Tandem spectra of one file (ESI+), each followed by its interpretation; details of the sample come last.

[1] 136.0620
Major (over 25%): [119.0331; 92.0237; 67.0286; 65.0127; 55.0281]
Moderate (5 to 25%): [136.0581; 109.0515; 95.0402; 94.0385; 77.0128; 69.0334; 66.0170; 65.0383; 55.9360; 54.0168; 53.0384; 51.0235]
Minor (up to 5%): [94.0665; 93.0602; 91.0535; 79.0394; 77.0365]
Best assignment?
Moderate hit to Adenine, Nc1ncnc2[nH]cnc12; C5H5N5 as [M+H]+. The formula is firmer than the structure. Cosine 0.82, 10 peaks. Observed at 1.1 min.
Assigned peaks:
- 109.0515: C4H5N4+
- 94.0385: C4H4N3+
- 92.0237: C4H2N3+
- 77.0128: C4HN2+
- 67.0286: C3H3N2+
- 65.0127: C3HN2+
- 55.0281: C2H3N2+

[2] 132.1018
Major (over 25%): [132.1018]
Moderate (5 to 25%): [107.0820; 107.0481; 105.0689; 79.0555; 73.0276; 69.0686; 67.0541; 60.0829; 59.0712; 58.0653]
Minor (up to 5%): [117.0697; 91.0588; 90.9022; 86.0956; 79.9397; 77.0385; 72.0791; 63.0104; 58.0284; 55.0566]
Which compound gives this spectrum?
Ion formula C6H14NO2+; adduct and structure open. (p = 1.00). Observed at 1.4 min.
Possible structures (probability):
- (2-hydroxy-3-oxopropyl)-trimethylazanium, C[N+](C)(C)CC(O)C=O as [M]+ (18%)
- Beta-alanine betaine, C[N+](C)(C)CCC(=O)[O-] as [M+H]+ (14%)
- not listed (68%)
Assigned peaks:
- 132.1018: precursor
- 86.0956: C5H12N+
- 79.0555: C6H7+
- 73.0276: C3H5O2+
- 72.0791: C4H10N+
- 69.0686: C5H9+
- 67.0541: C5H7+
- 58.0653: C3H8N+
- 58.0284: C2H4NO+

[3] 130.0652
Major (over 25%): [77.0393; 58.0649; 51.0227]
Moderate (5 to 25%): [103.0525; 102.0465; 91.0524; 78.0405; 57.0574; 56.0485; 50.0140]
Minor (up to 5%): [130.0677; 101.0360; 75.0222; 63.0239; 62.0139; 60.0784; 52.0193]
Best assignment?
Ion formula C9H8N+; adduct and structure open. (p = 1.00). Observed at 1.4 min.
Assigned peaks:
- 103.0525: C8H7+
- 91.0524: C7H7+
- 77.0393: C6H5+
- 52.0193: C3H2N+
- 51.0227: C4H3+

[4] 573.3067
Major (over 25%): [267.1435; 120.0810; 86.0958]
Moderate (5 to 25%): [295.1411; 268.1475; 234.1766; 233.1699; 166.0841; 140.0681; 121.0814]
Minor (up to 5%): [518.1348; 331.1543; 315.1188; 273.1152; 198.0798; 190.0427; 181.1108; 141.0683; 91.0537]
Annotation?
Likely formula C33H40N4O5 ([M+H]+, ion C33H41N4O5+). (p = 0.95). Observed at 1.7 min.
Possible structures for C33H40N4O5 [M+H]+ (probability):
- CC(C)CC(NC(=O)C(Cc1ccccc1)NC(=O)C(N)Cc1ccccc1)C(=O)NC(Cc1ccccc1)C(=O)O (in silico) (15%)
- CCC(C)C(NC(=O)C(Cc1ccccc1)NC(=O)C(N)Cc1ccccc1)C(=O)NC(Cc1ccccc1)C(=O)O (in silico) (6%)
- not listed (79%)
Assigned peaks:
- 267.1435: C12H19N4O3+
- 120.0810: C8H10N+
- 86.0958: C5H12N+

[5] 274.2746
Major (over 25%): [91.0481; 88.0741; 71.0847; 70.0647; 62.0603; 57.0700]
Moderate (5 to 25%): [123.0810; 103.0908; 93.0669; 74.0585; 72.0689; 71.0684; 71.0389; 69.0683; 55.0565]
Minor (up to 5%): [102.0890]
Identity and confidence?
Ion formula C16H36NO2+; adduct and structure open. (p = 0.99). Observed at 2.0 min.
Possible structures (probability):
- Lauryldiethanolamine, CCCCCCCCCCCCN(CCO)CCO as [M+H]+ (32%)
- 2-[2-ethyldecyl(2-hydroxyethyl)amino]ethanol, CCCCCCCCC(CC)CN(CCO)CCO as [M+H]+ (5%)
- Palmitic acid, CCCCCCCCCCCCCCCC(=O)O as [M+NH4]+ (4%)
- not listed (59%)
Assigned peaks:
- 88.0741: C4H10NO+
- 74.0585: C3H8NO+
- 71.0847: C5H11+
- 70.0647: C4H8N+
- 69.0683: C5H9+
- 62.0603: C2H8NO+
- 57.0700: C4H9+

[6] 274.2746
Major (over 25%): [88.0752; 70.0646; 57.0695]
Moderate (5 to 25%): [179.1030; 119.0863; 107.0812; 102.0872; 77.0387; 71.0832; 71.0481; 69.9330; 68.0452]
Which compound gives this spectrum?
Ion formula C16H36NO2+; adduct and structure open. (p = 0.99). Observed at 2.0 min.
Possible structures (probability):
- Lauryldiethanolamine, CCCCCCCCCCCCN(CCO)CCO as [M+H]+ (32%)
- 2-[2-ethyldecyl(2-hydroxyethyl)amino]ethanol, CCCCCCCCC(CC)CN(CCO)CCO as [M+H]+ (5%)
- Palmitic acid, CCCCCCCCCCCCCCCC(=O)O as [M+NH4]+ (4%)
- not listed (59%)
Assigned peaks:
- 88.0752: C4H10NO+
- 71.0481: C4H7O+
- 70.0646: C4H8N+
- 57.0695: C4H9+

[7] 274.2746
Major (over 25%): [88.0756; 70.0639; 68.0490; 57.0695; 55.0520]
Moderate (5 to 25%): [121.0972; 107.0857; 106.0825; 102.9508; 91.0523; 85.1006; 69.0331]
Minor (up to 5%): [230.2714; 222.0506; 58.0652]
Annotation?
Ion formula C16H36NO2+; adduct and structure open. (p = 1.00). Observed at 2.0 min.
Assigned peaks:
- 107.0857: C8H11+
- 85.1006: C6H13+
- 69.0331: C4H5O+
- 57.0695: C4H9+

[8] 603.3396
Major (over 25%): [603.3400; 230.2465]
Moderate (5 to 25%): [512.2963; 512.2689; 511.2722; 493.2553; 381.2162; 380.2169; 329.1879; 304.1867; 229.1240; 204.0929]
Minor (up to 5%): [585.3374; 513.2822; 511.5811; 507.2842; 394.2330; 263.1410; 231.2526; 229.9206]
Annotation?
Best formula C30H53BrF2N4O as [M+H]+; not identified further. Observed at 2.1 min.
Assigned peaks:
- 603.3400: precursor
- 513.2822: C27H47BrFN2O+
- 512.2689: C28H45BrF2N+
- 507.2842: C24H46BrF2N4+
- 304.1867: C19H24F2N+
- 230.2465: C14H32NO+
- 229.1240: C10H15F2N4+

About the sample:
Organism or sample type: Antarctic bacteria
Mass spectrometer: Agilent QTOF
Study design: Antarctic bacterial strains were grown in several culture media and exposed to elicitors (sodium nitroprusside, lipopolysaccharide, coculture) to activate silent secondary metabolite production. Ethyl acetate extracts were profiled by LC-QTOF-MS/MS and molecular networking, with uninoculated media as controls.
Treatment: untreated control
Medium: SCA
Data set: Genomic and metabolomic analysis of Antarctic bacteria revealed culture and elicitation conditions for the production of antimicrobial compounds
